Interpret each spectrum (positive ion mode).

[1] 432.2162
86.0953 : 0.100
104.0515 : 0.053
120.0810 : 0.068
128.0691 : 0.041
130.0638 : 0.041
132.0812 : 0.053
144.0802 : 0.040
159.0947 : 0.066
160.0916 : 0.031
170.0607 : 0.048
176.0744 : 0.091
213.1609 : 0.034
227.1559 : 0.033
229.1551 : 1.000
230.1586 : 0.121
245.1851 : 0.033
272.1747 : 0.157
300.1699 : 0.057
C19H34N3O6S+; most likely C19H33N3O6S as [M+H]+. No structure assigned. Confidence 0.93. Retention time: 165 s.

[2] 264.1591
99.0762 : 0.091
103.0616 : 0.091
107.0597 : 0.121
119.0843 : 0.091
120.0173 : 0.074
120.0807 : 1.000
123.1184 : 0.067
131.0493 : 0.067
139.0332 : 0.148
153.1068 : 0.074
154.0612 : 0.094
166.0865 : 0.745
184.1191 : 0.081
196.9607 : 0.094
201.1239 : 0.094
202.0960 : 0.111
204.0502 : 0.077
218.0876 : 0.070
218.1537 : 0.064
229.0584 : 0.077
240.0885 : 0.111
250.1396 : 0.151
Fragments: 166.0865 C9H12NO2+, 120.0807 C8H10N+. C15H22NO3+; most likely C15H21NO3 as [M+H]+. No structure assigned. Confidence 0.97. Retention time: 195 s.
Possible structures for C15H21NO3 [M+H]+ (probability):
2-(4-methylpentanoylamino)-3-phenylpropanoic acid, CC(C)CCC(=O)NC(Cc1ccccc1)C(=O)O: 0.38
Phe-C6:0, CCCCCC(=O)NC(Cc1ccccc1)C(=O)O: 0.20
not listed: 0.42

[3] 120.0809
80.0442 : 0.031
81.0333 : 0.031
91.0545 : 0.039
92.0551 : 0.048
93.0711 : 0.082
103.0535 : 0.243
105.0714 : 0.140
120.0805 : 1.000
Assigned ions: 103.0535 C8H7+, 93.0711 C7H9+, 91.0545 C7H7+. Ion formula C8H10N+; adduct and structure open. Confidence 1.00. Retention time: 34 s.

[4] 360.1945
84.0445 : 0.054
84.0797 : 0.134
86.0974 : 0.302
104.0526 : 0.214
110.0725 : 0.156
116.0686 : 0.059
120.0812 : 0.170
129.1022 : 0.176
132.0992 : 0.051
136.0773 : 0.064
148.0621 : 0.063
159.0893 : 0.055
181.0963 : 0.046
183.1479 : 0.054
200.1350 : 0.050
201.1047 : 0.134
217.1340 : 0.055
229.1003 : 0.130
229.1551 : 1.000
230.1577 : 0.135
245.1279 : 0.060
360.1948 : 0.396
Fragment formulas: 229.1551 C11H21N2O3+, 104.0526 C4H10NS+, 86.0974 C5H12N+. C16H30N3O4S+; most likely C16H29N3O4S as [M+H]+. No structure assigned. Confidence 0.92. Retention time: 144 s.
Possible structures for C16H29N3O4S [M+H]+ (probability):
Met-Pro-Ile, CCC(C)C(NC(=O)C1CCCN1C(=O)C(N)CCSC)C(=O)O: 0.22
Met-Pro-Leu, CSCCC(N)C(=O)N1CCCC1C(=O)NC(CC(C)C)C(=O)O: 0.05
not listed: 0.73

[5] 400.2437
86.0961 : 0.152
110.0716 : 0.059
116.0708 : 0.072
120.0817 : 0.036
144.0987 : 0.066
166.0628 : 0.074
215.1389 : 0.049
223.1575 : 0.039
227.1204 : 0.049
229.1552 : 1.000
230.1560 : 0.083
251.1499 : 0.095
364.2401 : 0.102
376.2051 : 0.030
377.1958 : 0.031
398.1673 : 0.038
Fragment formulas: 229.1552 C11H21N2O3+, 86.0961 C5H12N+. C19H34N3O6+; most likely C19H33N3O6 as [M+H]+. No structure assigned. Confidence 0.91. Retention time: 166 s.
Possible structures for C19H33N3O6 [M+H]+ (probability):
CCC(C)C(NC(=O)C1CCCN1C(=O)C(NC(=O)C(C)O)C(C)C)C(=O)O (in silico): 0.11
COC(=O)C(NC(=O)C1CCCN1C(=O)C(NC(=O)C(C)O)C(C)C)C(C)C (in silico): 0.04
not listed: 0.85

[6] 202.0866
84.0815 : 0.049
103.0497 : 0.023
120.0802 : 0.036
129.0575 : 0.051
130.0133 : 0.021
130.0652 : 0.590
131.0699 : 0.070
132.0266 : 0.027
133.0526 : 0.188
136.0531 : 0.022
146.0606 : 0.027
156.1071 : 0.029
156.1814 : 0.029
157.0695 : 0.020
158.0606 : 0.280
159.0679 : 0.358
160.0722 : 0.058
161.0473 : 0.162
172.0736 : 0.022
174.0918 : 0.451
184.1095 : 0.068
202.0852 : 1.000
Fragments: 174.0918 C11H12NO+, 158.0606 C10H8NO+, 130.0652 C9H8N+, 120.0802 C8H10N+. Ion formula C12H12NO2+; adduct and structure open. Confidence 0.95. Retention time: 145 s.

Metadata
Species named by the depositors: Homo sapiens
Acquired on: maXis
Preparation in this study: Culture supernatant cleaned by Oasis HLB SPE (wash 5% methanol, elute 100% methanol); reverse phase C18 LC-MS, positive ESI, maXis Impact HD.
Medium: reinforced clostridial medium
Strain: Enterococcus faecium ERV102
Method: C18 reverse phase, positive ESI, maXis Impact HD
Material: culture supernatant
Setting: anaerobic
Extract: SPE, 100% methanol elution
Study: HMP cultures full set
Keywords: bacteria, cultures, gut
